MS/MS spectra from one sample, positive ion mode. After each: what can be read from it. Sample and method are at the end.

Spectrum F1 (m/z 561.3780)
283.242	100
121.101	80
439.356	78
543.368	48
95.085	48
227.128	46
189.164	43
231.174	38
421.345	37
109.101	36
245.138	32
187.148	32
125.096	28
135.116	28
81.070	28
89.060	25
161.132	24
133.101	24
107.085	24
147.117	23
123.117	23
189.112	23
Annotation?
Composition C33H53O7+; not identified further. Confidence 0.93. Elutes at 7.7 min.

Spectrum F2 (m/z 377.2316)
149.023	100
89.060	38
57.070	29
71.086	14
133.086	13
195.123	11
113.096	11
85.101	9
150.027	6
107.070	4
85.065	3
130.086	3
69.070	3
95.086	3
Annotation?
Likely formula C22H32O5 ([M+H]+, ion C22H33O5+). Confidence 0.94. Elutes at 7.8 min.

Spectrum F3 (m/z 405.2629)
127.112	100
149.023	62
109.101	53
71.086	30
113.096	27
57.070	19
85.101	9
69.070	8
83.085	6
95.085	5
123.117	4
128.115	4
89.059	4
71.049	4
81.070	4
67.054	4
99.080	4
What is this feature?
Likely formula C24H36O5 ([M+H]+, ion C24H37O5+). Likely class: Benzene and substituted derivatives. Confidence 0.96. Elutes at 7.9 min.

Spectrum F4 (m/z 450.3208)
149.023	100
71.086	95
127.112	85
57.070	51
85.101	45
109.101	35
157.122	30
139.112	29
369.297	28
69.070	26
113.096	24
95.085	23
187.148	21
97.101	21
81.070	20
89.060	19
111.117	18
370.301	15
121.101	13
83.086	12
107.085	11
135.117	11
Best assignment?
Tentative composition C26H44NO5+. Confidence 0.76. Elutes at 7.9 min.

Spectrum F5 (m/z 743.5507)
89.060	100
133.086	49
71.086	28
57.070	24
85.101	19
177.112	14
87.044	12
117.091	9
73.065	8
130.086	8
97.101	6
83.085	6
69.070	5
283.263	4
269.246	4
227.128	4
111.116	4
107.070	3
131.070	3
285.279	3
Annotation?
Composition C38H79O13+; not identified further. Confidence 0.98. Elutes at 7.9 min.

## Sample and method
Source given for the study: built environment
MS platform: Q Exactive
Study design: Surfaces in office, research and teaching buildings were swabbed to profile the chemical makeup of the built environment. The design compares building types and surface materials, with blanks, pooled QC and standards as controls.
Method: C18 positive ESI Q Exactive Plus
Material: cloth surface swab
Extract: 50% ethanol
Setting: research building
Surface location: floor_by_exit
Data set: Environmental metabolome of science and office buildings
